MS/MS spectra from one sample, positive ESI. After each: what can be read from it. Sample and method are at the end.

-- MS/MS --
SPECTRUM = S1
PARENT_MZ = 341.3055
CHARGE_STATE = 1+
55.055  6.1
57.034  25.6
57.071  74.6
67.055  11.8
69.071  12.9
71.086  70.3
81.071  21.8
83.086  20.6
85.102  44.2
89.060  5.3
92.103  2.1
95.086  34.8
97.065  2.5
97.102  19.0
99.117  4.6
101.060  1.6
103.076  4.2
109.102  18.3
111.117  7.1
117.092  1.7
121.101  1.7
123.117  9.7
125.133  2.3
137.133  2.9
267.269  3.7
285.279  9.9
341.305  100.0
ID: Fragment formulas: 95.086 C7H11+, 85.102 C6H13+, 71.086 C5H11+, 57.071 C4H9+. The ion is C21H41O3+. Class: Glycerolipids. RT = 2.3 min Collision energy 30.

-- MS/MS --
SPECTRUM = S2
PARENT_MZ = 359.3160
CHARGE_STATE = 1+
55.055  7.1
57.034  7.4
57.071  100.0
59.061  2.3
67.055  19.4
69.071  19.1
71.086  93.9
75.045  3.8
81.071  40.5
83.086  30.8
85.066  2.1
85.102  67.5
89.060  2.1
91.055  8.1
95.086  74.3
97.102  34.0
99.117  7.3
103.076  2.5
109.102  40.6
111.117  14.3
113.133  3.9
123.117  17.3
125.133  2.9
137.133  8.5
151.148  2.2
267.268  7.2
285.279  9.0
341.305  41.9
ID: Assigned ions: 95.086 C7H11+, 71.086 C5H11+, 57.071 C4H9+. MG 18:0, C21H42O4, [M+H]+ (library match). Belongs to monoacylglycerol. RT = 2.3 min Collision energy 30.

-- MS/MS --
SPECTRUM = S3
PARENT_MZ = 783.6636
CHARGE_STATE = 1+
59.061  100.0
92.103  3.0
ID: Unassigned. RT = 2.3 min Collision energy 30.

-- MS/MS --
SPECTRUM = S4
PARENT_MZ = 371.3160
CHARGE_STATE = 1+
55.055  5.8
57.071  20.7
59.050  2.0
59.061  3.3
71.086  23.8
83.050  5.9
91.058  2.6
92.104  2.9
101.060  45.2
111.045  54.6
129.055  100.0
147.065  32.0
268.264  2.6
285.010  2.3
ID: Fragment formulas: 129.055 C6H9O3+, 111.045 C6H7O2+, 101.060 C5H9O2+. Putatively Di(2-ethylhexyl) adipate (C22H42O4, [M+H]+): CCCCC(CC)COC(=O)CCCCC(=O)OCC(CC)CCCC. RT = 2.3 min Collision energy 30.

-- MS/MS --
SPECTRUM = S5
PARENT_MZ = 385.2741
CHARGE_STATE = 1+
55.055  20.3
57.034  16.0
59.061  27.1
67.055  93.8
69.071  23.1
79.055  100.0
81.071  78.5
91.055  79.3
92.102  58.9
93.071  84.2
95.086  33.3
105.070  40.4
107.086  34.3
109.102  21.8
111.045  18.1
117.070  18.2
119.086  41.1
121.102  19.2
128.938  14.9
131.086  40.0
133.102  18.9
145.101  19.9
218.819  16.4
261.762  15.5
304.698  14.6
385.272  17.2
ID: Fragment formulas: 79.055 C6H7+, 67.055 C5H7+. The ion is C25H37O3+. RT = 2.3 min Collision energy 30.

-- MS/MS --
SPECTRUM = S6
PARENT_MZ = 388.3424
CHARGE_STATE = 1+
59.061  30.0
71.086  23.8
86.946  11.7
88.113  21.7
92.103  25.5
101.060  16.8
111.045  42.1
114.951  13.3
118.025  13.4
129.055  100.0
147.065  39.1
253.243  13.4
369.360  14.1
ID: Main product ions: 147.065 C6H11O4+, 129.055 C6H9O3+, 111.045 C6H7O2+, 71.086 C5H11+. The ion is C22H46NO4+. Class: Fatty Acyls. RT = 2.3 min Collision energy 30.

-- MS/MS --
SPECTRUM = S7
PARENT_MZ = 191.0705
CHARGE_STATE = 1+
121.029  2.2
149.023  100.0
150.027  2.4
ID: The ion is C11H11O3+. RT = 2.4 min Collision energy 30.
Candidates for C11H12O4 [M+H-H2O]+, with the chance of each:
  2-propoxycarbonylbenzoic acid, CCCOC(=O)c1ccccc1C(=O)O: 19%
  none of these: 81%

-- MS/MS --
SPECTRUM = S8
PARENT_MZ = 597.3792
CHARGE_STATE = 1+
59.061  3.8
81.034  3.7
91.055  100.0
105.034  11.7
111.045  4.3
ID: Likely formula C36H52O7 ([M+H]+, ion C36H53O7+). This ion alone may not settle the call. RT = 2.4 min Collision energy 30.

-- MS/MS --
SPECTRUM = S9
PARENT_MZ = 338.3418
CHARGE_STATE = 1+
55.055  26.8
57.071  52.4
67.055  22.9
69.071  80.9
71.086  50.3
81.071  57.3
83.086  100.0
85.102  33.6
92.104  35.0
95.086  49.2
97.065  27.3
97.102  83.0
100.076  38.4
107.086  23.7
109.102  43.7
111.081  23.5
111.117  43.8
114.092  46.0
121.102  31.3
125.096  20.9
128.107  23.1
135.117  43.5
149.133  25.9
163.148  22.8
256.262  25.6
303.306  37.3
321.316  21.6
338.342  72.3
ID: Assigned ions: 97.102 C7H13+, 83.086 C6H11+, 69.071 C5H9+. FA 22:1 amide, C22H43NO, [M+H]+ (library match). RT = 2.4 min Collision energy 30.

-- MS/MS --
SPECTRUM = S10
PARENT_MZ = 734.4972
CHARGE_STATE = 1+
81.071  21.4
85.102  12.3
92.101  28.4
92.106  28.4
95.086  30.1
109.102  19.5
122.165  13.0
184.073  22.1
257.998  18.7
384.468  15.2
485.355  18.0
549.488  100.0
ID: Peaks explained: 109.102 C8H13+, 95.086 C7H11+, 81.071 C6H9+. [M+H]+ of PS 32:1, C38H72NO10P (rule-based lipid annotation). RT = 2.4 min Collision energy 30.

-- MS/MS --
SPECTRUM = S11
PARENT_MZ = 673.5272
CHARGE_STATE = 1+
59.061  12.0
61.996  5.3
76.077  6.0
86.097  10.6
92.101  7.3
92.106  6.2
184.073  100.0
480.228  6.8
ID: Peaks explained: 184.073 C5H15NO4P+, 59.061 C2H7N2+. SM 32:2;O2, C37H73N2O6P, [M+H]+; sphingomyelin by its class-specific fragments. RT = 2.4 min Collision energy 30.

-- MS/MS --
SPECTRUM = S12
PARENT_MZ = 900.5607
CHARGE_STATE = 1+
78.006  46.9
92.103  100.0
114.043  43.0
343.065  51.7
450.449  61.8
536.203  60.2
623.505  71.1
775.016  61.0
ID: PI 38:6, C47H79O13P, [M+NH4]+; phosphatidylinositol by its class-specific fragments. RT = 2.4 min Collision energy 30.

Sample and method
Species: Homo sapiens
Instrument: Thermo Q Exactive Orbitrap
Material: melanoma cells
Extract: methanol
Method: positive ion mode, C18 reversed phase
Strain: A375
This injection: chromatography: Reversed phase; Phenomenex Kinetex C18 (30 x 2.1mm,1.7 um)
Title: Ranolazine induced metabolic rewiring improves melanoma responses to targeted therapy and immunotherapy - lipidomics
